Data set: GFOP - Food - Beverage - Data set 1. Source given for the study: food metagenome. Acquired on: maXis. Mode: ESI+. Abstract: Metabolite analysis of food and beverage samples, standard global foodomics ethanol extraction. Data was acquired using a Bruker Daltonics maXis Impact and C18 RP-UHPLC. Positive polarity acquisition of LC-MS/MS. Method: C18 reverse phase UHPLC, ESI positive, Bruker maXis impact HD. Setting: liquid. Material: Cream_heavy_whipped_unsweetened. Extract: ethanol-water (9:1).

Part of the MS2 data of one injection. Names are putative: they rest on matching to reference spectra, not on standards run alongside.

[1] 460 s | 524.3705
#1 (524.3680 14) (precursor)
#2 (506.3601 6) (C26H53NO6P+ loss of H2O)
#3 (341.3078 6)
#4 (185.0758 5)
#5 (184.0735 100) (C5H15NO4P+)
#6 (125.0007 5) (C2H6O4P+)
#7 (104.1071 26) (C5H14NO+)
Annotation: LPC 18:0, C26H54NO7P, [M+H]+; lysophosphatidylcholine by its class-specific fragments. The spectrum gives chain length, not branching or attachment site.

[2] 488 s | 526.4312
#1 (523.5984 6)
#2 (328.2072 13)
#3 (327.2019 65) (C14H31O8+)
#4 (283.1688 7)
#5 (221.1389 8)
#6 (177.1127 43)
#7 (134.0883 9)
#8 (133.0864 100)
#9 (89.0603 52)
Annotation: C27H60NO8+; most likely C27H56O8 as [M+NH4]+. No structure assigned. Confidence 0.97.
Chance of each structure for C27H56O8 [M+NH4]+: CCCCCCCCCCCCCOCCOCCOCCOCCOCCOCCOCCO 0.19; CCCCCCCCCCCC(C)OCCOCCOCCOCCOCCOCCOCCO (in silico) 0.10; other 0.71

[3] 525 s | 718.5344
#1 (579.5266 10)
#2 (578.5243 44)
#3 (577.5182 100) (C37H69O4+)
#4 (308.2939 5)
#5 (265.2481 6)
#6 (184.0732 19) (C5H15NO4P+)
#7 (109.0997 4)
Annotation: The ion is C39H77NO8P+. Class: Glycerophospholipids. Confidence 1.00.

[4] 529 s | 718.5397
#1 (716.9611 5)
#2 (579.5250 12)
#3 (578.5217 57)
#4 (577.5191 100) (C37H69O4+)
#5 (308.2958 9) (C20H38NO+)
#6 (265.2516 7)
#7 (239.2374 8) (C16H31O+)
#8 (184.0733 17) (C5H15NO4P+)
#9 (95.0856 8) (C7H11+)
Annotation: The ion is C39H77NO8P+. Confidence 1.00.

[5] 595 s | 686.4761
#1 (546.4602 22)
#2 (545.4546 41)
#3 (510.4917 7)
#4 (304.2625 4)
#5 (185.0757 6)
#6 (184.0734 100) (C5H15NO4P+)
Annotation: The ion is C37H69NO8P+. Class: Glycerophospholipids. Confidence 1.00.

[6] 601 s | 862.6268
#1 (845.6162 8)
#2 (844.6154 14) (C46H86NO12+ loss of H2O)
#3 (522.5166 6)
#4 (521.5121 32)
#5 (520.5091 77) (C34H66NO2+)
#6 (503.5013 6)
#7 (502.4988 14) (C34H64NO+)
#8 (490.4963 5)
#9 (282.2783 15)
#10 (265.2717 17)
#11 (264.2687 100) (C18H34N+)
#12 (252.2689 8) (C17H34N+)
Annotation: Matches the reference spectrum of Hex2Cer 18:1;O2/16:0: C46H87NO13, ion [M+H]+. Belongs to dihexosylceramide.

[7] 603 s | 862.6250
#1 (845.6129 5)
#2 (844.6113 9)
#3 (522.5115 4)
#4 (521.5133 23)
#5 (520.5104 59) (C34H66NO2+)
#6 (503.5041 6)
#7 (502.4973 12) (C34H64NO+)
#8 (282.2787 17) (C18H36NO+)
#9 (265.2722 19)
#10 (264.2688 100) (C18H34N+)
#11 (252.2685 7) (C17H34N+)
Annotation: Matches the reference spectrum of Hex2Cer 18:1;O2/16:0: C46H87NO13, ion [M+H]+. Double-bond positions are not determined. Compound class: dihexosylceramide.

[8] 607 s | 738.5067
#1 (599.4930 11)
#2 (598.4912 43)
#3 (597.4881 100) (C39H65O4+)
Annotation: PE 36:5, C41H72NO8P, [M+H]+; phosphatidylethanolamine by its class-specific fragments. Sum composition; the individual chains are not resolved.

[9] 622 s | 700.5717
#1 (683.5690 4)
#2 (682.5608 10) (C40H76NO7+ loss of H2O)
#3 (521.5117 8)
#4 (520.5089 18) (C34H66NO2+)
#5 (502.4981 7) (C34H64NO+)
#6 (282.2798 15) (C18H36NO+)
#7 (265.2713 21)
#8 (264.2688 100) (C18H34N+)
#9 (252.2681 11) (C17H34N+)
#10 (184.0728 39)
Annotation: Lipid: HexCer 18:1;O2/16:0 (C40H77NO8, [M+H]+). Double-bond positions are not determined.

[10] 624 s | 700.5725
#1 (682.5601 7) (C40H76NO7+ loss of H2O)
#2 (521.5114 6)
#3 (520.5093 14) (C34H66NO2+)
#4 (502.4995 5) (C34H64NO+)
#5 (282.2798 13) (C18H36NO+)
#6 (265.2727 20)
#7 (264.2687 100) (C18H34N+)
#8 (252.2696 10) (C17H34N+)
#9 (184.0730 42)
Annotation: Lipid: HexCer 18:1;O2/16:0 (C40H77NO8, [M+H]+).

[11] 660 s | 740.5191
#1 (738.5058 5)
#2 (737.4979 9)
#3 (601.5257 7)
#4 (600.5084 32)
#5 (599.5063 100) (C39H67O4+)
#6 (599.4366 7)
#7 (597.4877 8)
#8 (574.4150 9)
#9 (573.4130 28)
#10 (337.2743 8) (C21H37O3+)
#11 (306.2796 6) (C20H36NO+)
#12 (263.2396 8)
#13 (137.1294 6)
Annotation: Level 3: PE 36:4 | C41H74NO8P | [M+H]+.

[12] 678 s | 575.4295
#1 (575.4285 100) (precursor)
#2 (487.3774 6)
#3 (466.3952 3)
#4 (465.3955 9) (C29H53O4+)
#5 (459.3456 4) (C27H48NaO4+)
#6 (438.3693 4)
#7 (437.3634 12) (C27H49O4+)
#8 (431.3068 3)
#9 (409.3300 5) (C23H46NaO4+)
#10 (383.3132 4) (C21H44NaO4+)
#11 (293.1729 5) (C15H26NaO4+)
#12 (272.1953 3)
#13 (271.1900 13) (C15H27O4+)
#14 (265.2528 3) (C18H33O+)
Annotation: C33H60NaO6+; most likely C33H60O6 as [M+Na]+. No structure assigned. Class: Glycerolipids. Confidence 0.99.

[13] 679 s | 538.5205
#1 (536.6124 6)
#2 (283.2860 6)
#3 (282.2798 19) (C18H36NO+)
#4 (265.2728 22)
#5 (264.2690 100) (C18H34N+)
#6 (252.2676 12)
Annotation: Fragments are those of a ceramide. Mass fits Cer 18:1;O2/16:0, C34H67NO3, as [M+H]+.

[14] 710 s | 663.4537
#1 (663.4544 18) (precursor)
#2 (609.4052 4)
#3 (608.3941 20)
#4 (607.3899 51) (C38H56O4P+ loss of C4H8)
#5 (553.3346 5)
#6 (552.3355 27)
#7 (551.3298 71) (C34H48O4P+)
#8 (497.2715 4)
#9 (496.2702 35)
#10 (495.2671 100) (C30H40O4P+)
#11 (440.2107 7)
#12 (439.2050 32) (C26H32O4P+)
#13 (383.1426 7) (C22H24O4P+)
Annotation: [M+H]+, C42H63O4P, CC(C)(C)c1ccc(OP(=O)(Oc2ccc(C(C)(C)C)cc2C(C)(C)C)Oc2ccc(C(C)(C)C)cc2C(C)(C)C)c(C(C)(C)C)c1, Tris(2,4-di-tert-butylphenyl)phosphate [level 2]. (Organic phosphoric acids and derivatives)

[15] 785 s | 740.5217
#1 (601.5121 11)
#2 (600.5071 47)
#3 (599.5031 100) (C39H67O4+)
#4 (339.2878 5)
#5 (304.2645 4) (C20H34NO+)
#6 (265.2535 5) (C18H33O+)
Annotation: Level 3: PE 36:4 | C41H74NO8P | [M+H]+.

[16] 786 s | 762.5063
#1 (762.5042 81) (precursor)
#2 (760.6154 18)
#3 (759.6096 27)
#4 (759.4768 10)
#5 (720.4688 21)
#6 (719.4644 47) (C39H69NaO8P+ loss of C2H5N)
#7 (623.5027 21)
#8 (622.4901 35)
#9 (621.4855 74) (C39H66NaO4+)
#10 (600.5038 24)
#11 (599.5015 47) (C37H68NaO4+)
#12 (184.0747 14) (C5H15NO4P+)
#13 (164.0081 100) (C2H8NNaO4P+)
#14 (120.9662 29)
Annotation: The ion is C41H74NNaO8P+. Class: Glycerophospholipids. Confidence 0.95.

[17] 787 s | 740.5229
#1 (601.5103 10)
#2 (600.5071 50)
#3 (599.5043 100) (C39H67O4+)
Annotation: Level 3: PE 36:4 | C41H74NO8P | [M+H]+.
